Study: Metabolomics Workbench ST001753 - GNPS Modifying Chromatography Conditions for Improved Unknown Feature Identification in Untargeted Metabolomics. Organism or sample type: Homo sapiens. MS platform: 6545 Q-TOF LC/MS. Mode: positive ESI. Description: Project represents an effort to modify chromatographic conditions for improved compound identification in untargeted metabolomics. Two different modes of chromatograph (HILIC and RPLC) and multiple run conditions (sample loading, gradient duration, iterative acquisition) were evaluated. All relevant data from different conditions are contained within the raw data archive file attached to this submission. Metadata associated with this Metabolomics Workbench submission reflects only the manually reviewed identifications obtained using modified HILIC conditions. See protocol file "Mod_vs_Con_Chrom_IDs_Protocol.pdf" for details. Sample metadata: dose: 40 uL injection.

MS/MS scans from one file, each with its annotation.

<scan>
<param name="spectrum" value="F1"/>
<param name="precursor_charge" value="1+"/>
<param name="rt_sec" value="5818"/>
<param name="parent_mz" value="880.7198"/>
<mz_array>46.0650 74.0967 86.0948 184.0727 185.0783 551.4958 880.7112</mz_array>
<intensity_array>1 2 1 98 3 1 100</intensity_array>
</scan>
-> [M+H]+ of PC O-44:4, C52H98NO7P (rule-based lipid annotation). Only the total of carbons and double bonds is known.
Peaks: 184.0727 C5H15NO4P+; 880.7112 C52H99NO7P+ (precursor)

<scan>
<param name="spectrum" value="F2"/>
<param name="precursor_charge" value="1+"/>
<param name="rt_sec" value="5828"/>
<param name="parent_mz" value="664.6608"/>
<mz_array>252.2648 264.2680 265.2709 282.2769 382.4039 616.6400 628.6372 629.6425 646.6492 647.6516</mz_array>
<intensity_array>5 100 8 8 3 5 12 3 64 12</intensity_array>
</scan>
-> Lipid: Cer 18:1;O2/25:0 (C43H85NO3, [M+H]+). Double-bond positions are not determined.
Peaks: 264.2680 C18H34N+; 616.6400 C42H82NO+ loss of CH4O2; 628.6372 C43H82NO+ loss of 2 H2O; 646.6492 C43H84NO2+ loss of H2O

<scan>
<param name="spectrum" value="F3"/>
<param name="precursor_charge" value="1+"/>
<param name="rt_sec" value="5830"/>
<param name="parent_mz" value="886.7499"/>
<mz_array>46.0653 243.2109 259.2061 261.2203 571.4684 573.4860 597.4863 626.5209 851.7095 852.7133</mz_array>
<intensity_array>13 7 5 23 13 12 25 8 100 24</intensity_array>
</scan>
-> Ion C55H100NO7+, likely [M+NH4]+ of C55H96O7; structure open. Class: Glycerolipids.
Peaks: 243.2109 C18H27+; 259.2061 C18H27O+; 261.2203 C18H29O+; 573.4860 C37H65O4+; 597.4863 C39H65O4+; 851.7095 C55H95O6+ loss of H2O + NH3

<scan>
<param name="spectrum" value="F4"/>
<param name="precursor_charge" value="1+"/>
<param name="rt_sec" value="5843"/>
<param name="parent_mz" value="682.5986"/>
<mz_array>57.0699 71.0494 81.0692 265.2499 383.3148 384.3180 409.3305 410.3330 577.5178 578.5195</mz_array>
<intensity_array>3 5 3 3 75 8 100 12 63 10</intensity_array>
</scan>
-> Ion C41H80NO6+, likely [M+NH4]+ of C41H76O6; structure open. Class: Glycerolipids.
Peaks: 71.0494 C4H7O+; 383.3148 C23H43O4+; 409.3305 C25H45O4+; 577.5178 C37H69O4+

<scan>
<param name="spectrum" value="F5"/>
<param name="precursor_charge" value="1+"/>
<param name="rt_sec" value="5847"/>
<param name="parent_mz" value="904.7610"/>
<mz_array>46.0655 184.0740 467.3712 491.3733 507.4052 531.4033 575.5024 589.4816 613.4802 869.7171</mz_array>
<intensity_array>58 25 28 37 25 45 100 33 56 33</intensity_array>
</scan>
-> The ion is C55H102NO8+. Class: Glycerolipids.
Peaks: 467.3712 C28H51O5+; 491.3733 C30H51O5+; 507.4052 C31H55O5+; 531.4033 C33H55O5+; 575.5024 C37H67O4+; 589.4816 C37H65O5+

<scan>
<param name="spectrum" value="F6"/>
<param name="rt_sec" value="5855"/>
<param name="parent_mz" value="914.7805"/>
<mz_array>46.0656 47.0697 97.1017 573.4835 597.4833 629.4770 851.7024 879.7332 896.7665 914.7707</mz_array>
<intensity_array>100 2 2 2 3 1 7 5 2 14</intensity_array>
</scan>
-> Unknown.

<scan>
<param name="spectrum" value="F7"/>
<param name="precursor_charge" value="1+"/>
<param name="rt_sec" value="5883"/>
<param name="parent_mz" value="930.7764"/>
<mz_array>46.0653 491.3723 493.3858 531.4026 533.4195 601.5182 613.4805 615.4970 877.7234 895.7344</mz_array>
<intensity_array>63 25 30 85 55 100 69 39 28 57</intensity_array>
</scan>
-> The ion is C57H104NO8+. Class: Glycerolipids.
Peaks: 491.3723 C30H51O5+; 531.4026 C33H55O5+; 533.4195 C33H57O5+; 601.5182 C39H69O4+; 613.4805 C39H65O5+; 615.4970 C39H67O5+; 877.7234 C57H97O6+ loss of 2 H2O + NH3; 895.7344 C57H99O7+ loss of H2O + NH3

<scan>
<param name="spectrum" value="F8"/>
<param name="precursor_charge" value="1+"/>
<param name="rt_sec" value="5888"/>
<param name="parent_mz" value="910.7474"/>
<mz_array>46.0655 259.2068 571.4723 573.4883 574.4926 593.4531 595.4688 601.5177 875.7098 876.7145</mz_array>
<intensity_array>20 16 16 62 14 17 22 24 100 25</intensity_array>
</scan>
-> The ion is C57H100NO7+. Class: Glycerolipids.
Peaks: 571.4723 C37H63O4+; 573.4883 C37H65O4+; 593.4531 C39H61O4+; 595.4688 C39H63O4+; 601.5177 C39H69O4+; 875.7098 C57H95O6+ loss of H2O + NH3

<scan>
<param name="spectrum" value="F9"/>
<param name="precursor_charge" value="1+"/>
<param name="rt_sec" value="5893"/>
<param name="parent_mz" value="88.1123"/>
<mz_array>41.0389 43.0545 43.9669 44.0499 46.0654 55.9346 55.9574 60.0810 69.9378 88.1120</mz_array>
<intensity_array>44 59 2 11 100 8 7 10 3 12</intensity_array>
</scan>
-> Ion C5H14N+, likely [M+H]+ of C5H13N; structure open. Class: Organonitrogen compounds.
Candidates for C5H13N [M+H]+, with the chance of each: N-ethylpropan-1-amine, CCCNCC: 16%; N,N-dimethylpropan-1-amine, CCCN(C)C: 8%; N-ethylpropan-2-amine, CCNC(C)C: 4%; methanidyl-methyl-propan-2-ylazanium, [CH2-][NH+](C)C(C)C: 3%; other: 69%
Peaks: 41.0389 C3H5+ loss of C2H9N; 43.0545 C3H7+ loss of C2H7N; 44.0499 C2H6N+ loss of C3H8; 46.0654 C2H8N+ loss of C3H6; 60.0810 C3H10N+ loss of C2H4; 88.1120 C5H14N+ (precursor)

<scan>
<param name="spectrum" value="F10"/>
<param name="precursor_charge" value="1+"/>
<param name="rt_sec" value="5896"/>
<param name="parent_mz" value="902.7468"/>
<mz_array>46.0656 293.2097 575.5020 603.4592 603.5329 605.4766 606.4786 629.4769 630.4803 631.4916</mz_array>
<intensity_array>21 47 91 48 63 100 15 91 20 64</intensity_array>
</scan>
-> The ion is C55H100NO8+. Class: Glycerolipids.
Peaks: 293.2097 C18H29O3+; 575.5020 C37H67O4+; 603.4592 C37H63O6+; 603.5329 C39H71O4+; 605.4766 C37H65O6+; 629.4769 C39H65O6+; 631.4916 C39H67O6+

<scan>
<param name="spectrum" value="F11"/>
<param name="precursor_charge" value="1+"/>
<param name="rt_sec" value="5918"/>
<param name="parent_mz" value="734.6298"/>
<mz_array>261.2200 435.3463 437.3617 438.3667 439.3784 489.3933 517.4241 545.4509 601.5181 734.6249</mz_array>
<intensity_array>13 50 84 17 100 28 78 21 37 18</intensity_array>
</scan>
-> triacylglycerol; TG 42:3; C45H80O6; [M+NH4]+.
Peaks: 261.2200 C18H29O+; 435.3463 C27H47O4+; 437.3617 C27H49O4+; 439.3784 C27H51O4+; 489.3933 C31H53O4+; 517.4241 C33H57O4+; 601.5181 C39H69O4+; 734.6249 C45H84NO6+ (precursor)

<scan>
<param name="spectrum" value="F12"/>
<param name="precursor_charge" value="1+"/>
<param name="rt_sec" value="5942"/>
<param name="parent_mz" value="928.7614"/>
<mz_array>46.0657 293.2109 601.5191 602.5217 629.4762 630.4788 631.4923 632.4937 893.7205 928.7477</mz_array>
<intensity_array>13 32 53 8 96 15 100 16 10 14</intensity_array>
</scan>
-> The ion is C57H102NO8+. Class: Glycerolipids.
Peaks: 293.2109 C18H29O3+; 601.5191 C39H69O4+; 629.4762 C39H65O6+; 631.4923 C39H67O6+; 893.7205 C57H97O7+ loss of H2O + NH3

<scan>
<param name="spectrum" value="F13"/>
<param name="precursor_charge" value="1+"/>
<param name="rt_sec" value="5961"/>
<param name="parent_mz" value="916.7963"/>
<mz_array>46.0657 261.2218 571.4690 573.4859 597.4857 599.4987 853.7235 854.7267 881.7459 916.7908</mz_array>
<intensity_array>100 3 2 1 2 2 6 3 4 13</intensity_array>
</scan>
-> No confident match or formula.

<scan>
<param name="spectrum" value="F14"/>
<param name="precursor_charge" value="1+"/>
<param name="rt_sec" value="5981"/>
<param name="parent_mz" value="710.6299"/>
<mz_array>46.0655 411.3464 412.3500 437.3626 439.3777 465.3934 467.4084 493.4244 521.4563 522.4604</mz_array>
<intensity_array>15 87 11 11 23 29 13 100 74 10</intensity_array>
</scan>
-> The ion is C43H84NO6+. Class: Glycerolipids.
Peaks: 411.3464 C25H47O4+; 437.3626 C27H49O4+; 439.3777 C27H51O4+; 465.3934 C29H53O4+; 467.4084 C29H55O4+; 493.4244 C31H57O4+; 521.4563 C33H61O4+

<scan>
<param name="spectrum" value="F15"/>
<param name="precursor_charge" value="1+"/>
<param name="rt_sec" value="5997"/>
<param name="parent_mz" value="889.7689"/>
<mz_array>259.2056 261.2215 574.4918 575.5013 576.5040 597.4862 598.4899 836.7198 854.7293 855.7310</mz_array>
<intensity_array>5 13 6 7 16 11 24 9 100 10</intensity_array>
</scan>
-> Not annotated.

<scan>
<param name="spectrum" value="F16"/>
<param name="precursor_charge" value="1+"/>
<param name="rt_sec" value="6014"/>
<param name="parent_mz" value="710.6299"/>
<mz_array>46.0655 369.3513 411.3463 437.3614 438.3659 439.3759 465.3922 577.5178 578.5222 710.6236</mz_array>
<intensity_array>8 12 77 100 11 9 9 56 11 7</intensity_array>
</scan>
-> Lipid: TG 40:1 (C43H80O6, [M+NH4]+).
Peaks: 46.0655 C2H8N+; 369.3513 C27H45+; 411.3463 C25H47O4+; 437.3614 C27H49O4+; 439.3759 C27H51O4+; 465.3922 C29H53O4+; 577.5178 C37H69O4+; 710.6236 C43H84NO6+ (precursor)

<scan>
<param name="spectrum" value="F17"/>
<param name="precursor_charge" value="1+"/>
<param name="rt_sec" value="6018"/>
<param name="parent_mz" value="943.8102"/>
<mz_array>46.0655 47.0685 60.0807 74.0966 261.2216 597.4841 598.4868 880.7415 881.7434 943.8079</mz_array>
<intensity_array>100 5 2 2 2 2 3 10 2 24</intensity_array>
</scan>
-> No confident match or formula.

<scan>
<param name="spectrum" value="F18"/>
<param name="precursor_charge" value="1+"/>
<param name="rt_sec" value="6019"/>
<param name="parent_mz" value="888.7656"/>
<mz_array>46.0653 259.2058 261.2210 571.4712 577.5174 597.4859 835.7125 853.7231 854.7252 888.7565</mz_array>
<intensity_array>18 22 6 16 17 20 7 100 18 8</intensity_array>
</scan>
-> Ion C55H102NO7+, likely [M+NH4]+ of C55H98O7; structure open. Class: Glycerolipids.
Peaks: 259.2058 C18H27O+; 261.2210 C18H29O+; 571.4712 C37H63O4+; 577.5174 C37H69O4+; 853.7231 C55H97O6+ loss of H2O + NH3; 888.7565 C55H102NO7+ (precursor)

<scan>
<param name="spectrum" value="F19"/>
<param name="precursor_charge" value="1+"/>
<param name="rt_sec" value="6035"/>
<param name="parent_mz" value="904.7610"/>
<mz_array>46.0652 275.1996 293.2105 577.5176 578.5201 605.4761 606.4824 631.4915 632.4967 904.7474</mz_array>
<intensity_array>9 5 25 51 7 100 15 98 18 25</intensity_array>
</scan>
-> The ion is C55H102NO8+. Class: Glycerolipids.
Peaks: 275.1996 C18H27O2+; 293.2105 C18H29O3+; 577.5176 C37H69O4+; 605.4761 C37H65O6+; 631.4915 C39H67O6+

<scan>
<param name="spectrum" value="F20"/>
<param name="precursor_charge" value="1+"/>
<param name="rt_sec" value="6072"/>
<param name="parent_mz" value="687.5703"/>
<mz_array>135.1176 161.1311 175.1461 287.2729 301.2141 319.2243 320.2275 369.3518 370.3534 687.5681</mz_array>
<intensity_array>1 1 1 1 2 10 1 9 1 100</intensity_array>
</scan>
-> No annotation.

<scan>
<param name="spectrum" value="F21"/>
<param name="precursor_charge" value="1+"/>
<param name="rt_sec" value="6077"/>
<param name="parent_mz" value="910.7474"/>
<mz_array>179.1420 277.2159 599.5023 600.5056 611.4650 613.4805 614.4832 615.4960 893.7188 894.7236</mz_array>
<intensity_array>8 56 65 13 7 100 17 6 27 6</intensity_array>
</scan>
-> Level 3: C57H96O7 | [M+NH4]+ | TG 54:7;O or isomer. Sum composition; the individual chains are not resolved. Class: triacylglycerol.
Peaks: 277.2159 C18H29O2+; 599.5023 C39H67O4+; 611.4650 C39H63O5+; 613.4805 C39H65O5+; 893.7188 C57H97O7+ loss of NH3

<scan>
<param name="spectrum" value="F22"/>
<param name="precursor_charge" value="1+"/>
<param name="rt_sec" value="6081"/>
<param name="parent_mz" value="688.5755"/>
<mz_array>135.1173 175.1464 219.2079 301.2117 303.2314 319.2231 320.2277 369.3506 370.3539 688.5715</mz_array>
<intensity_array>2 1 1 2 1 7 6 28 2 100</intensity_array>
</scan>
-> Not annotated.

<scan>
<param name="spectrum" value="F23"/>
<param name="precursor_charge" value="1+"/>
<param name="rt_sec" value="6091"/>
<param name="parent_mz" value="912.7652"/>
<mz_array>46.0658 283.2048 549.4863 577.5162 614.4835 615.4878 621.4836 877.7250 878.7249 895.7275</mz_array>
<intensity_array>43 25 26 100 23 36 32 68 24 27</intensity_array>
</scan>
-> The ion is C55H103NNaO7+. This ion alone may not settle the call.
Peaks: 46.0658 C2H8N+; 283.2048 C20H27O+

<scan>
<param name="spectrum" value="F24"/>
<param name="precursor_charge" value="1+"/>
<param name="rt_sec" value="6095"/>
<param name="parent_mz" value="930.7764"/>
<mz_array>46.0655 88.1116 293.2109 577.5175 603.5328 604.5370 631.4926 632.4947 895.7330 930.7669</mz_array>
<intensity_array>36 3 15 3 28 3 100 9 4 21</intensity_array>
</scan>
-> The ion is C57H104NO8+. Class: Glycerolipids.
Peaks: 293.2109 C18H29O3+; 603.5328 C39H71O4+; 631.4926 C39H67O6+; 930.7669 C57H104NO8+ (precursor)

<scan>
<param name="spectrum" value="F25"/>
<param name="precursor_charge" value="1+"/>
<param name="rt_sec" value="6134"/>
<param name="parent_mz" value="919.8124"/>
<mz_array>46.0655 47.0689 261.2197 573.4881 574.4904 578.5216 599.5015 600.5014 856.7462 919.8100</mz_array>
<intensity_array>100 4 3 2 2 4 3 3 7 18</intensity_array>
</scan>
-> Unknown.

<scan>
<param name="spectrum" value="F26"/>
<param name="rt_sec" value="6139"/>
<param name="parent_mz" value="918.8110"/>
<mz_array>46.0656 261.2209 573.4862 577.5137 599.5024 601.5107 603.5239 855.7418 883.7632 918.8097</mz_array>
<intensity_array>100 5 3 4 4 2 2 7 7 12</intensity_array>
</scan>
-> No confident match or formula.

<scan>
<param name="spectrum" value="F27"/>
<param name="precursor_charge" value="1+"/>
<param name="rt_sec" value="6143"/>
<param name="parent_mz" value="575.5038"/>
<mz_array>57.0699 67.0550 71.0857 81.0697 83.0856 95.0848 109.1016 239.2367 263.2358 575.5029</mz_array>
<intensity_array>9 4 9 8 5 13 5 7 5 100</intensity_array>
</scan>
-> Ion C37H67O4+, likely [M+H-H2O]+ of C37H68O5; structure open. Class: Glycerolipids.
Peaks: 57.0699 C4H9+; 67.0550 C5H7+; 71.0857 C5H11+; 81.0697 C6H9+; 83.0856 C6H11+; 95.0848 C7H11+; 109.1016 C8H13+; 239.2367 C16H31O+; 263.2358 C18H31O+; 575.5029 C37H67O4+ (precursor)

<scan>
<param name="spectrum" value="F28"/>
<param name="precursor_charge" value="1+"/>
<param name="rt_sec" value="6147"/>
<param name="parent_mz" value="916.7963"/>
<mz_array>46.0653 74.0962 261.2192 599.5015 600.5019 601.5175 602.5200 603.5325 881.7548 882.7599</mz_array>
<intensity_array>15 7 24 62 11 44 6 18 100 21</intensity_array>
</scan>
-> The ion is C57H106NO7+. Class: Glycerolipids.
Peaks: 599.5015 C39H67O4+; 601.5175 C39H69O4+; 603.5325 C39H71O4+; 881.7548 C57H101O6+ loss of H2O + NH3

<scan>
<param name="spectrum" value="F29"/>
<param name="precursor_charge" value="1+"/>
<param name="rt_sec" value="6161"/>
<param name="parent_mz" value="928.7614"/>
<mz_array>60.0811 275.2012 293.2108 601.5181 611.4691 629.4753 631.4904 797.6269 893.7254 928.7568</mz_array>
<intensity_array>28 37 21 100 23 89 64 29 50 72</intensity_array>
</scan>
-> The ion is C57H102NO8+. Class: Glycerolipids.
Peaks: 275.2012 C18H27O2+; 293.2108 C18H29O3+; 601.5181 C39H69O4+; 611.4691 C39H63O5+; 629.4753 C39H65O6+; 631.4904 C39H67O6+; 797.6269 C50H85O7+; 893.7254 C57H97O7+ loss of H2O + NH3; 928.7568 C57H102NO8+ (precursor)

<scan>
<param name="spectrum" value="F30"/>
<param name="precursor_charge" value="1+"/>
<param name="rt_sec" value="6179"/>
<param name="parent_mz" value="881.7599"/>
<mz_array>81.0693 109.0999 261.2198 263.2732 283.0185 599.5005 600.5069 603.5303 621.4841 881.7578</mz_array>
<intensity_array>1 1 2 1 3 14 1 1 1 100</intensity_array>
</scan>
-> Ion C57H101O6+, likely [M+H]+ of C57H100O6; structure open. Class: Glycerolipids.
Peaks: 81.0693 C6H9+; 261.2198 C18H29O+; 263.2732 C19H35+; 599.5005 C39H67O4+; 881.7578 C57H101O6+ (precursor)

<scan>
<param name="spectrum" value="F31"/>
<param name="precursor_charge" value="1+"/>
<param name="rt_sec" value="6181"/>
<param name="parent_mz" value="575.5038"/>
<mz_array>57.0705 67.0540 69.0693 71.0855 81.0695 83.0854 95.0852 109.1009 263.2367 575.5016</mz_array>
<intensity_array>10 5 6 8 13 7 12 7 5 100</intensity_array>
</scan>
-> The ion is C37H67O4+. Class: Glycerolipids.
Peaks: 57.0705 C4H9+; 67.0540 C5H7+; 69.0693 C5H9+; 71.0855 C5H11+; 81.0695 C6H9+; 83.0854 C6H11+; 95.0852 C7H11+; 109.1009 C8H13+; 263.2367 C18H31O+; 575.5016 C37H67O4+ (precursor)

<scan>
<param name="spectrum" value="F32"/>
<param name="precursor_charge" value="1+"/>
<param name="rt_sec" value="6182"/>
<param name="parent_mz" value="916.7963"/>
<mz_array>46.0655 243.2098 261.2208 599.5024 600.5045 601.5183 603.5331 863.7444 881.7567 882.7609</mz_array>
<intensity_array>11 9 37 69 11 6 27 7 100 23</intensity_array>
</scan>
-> The ion is C57H106NO7+. Class: Glycerolipids.
Peaks: 243.2098 C18H27+; 261.2208 C18H29O+; 599.5024 C39H67O4+; 601.5183 C39H69O4+; 603.5331 C39H71O4+; 863.7444 C57H99O5+ loss of 2 H2O + NH3; 881.7567 C57H101O6+ loss of H2O + NH3

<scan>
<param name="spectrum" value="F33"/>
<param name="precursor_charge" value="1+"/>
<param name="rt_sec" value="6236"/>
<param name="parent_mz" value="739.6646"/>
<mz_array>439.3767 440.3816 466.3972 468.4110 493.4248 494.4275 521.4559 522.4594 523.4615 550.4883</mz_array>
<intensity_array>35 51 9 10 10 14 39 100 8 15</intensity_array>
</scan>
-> No confident match or formula.

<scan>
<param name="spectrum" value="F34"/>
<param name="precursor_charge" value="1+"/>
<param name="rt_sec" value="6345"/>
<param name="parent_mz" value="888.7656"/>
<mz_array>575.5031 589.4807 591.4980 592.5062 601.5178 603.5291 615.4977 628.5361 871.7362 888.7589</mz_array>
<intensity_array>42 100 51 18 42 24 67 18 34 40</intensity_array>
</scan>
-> Ion C55H102NO7+, likely [M+NH4]+ of C55H98O7; structure open. Class: Glycerolipids.
Peaks: 575.5031 C37H67O4+; 589.4807 C37H65O5+; 591.4980 C37H67O5+; 592.5062 C37H68O5+•; 601.5178 C39H69O4+; 615.4977 C39H67O5+; 871.7362 C55H99O7+ loss of NH3; 888.7589 C55H102NO7+ (precursor)

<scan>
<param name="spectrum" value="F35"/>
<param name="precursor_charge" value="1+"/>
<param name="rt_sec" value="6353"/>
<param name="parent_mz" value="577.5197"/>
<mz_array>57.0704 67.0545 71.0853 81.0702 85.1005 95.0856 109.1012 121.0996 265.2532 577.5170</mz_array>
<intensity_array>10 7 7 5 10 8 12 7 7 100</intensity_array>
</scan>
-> The ion is C37H69O4+. Class: Glycerolipids.
Peaks: 57.0704 C4H9+; 67.0545 C5H7+; 71.0853 C5H11+; 81.0702 C6H9+; 85.1005 C6H13+; 95.0856 C7H11+; 109.1012 C8H13+; 265.2532 C18H33O+; 577.5170 C37H69O4+ (precursor)

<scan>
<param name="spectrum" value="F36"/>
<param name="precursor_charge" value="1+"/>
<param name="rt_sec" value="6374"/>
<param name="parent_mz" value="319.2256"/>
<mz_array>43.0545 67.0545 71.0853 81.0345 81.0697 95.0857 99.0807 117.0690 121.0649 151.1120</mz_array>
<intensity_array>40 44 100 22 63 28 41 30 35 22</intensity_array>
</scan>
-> Best ion formula, uncertain: C20H31O3+.
Peaks: 43.0545 C3H7+; 67.0545 C5H7+; 71.0853 C5H11+; 81.0697 C6H9+; 95.0857 C7H11+; 99.0807 C6H11O+; 117.0690 C9H9+; 121.0649 C8H9O+; 151.1120 C10H15O+

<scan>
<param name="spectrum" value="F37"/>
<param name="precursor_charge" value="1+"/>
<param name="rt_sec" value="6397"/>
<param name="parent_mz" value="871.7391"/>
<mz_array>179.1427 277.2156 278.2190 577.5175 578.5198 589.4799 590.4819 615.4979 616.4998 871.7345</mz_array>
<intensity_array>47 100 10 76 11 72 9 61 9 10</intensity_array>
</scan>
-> No confident match or formula.

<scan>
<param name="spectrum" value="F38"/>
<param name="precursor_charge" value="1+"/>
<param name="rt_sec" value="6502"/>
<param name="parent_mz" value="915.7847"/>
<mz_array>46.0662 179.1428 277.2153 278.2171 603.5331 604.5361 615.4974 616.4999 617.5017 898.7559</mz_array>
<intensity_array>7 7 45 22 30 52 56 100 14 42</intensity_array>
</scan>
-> No confident match or formula.
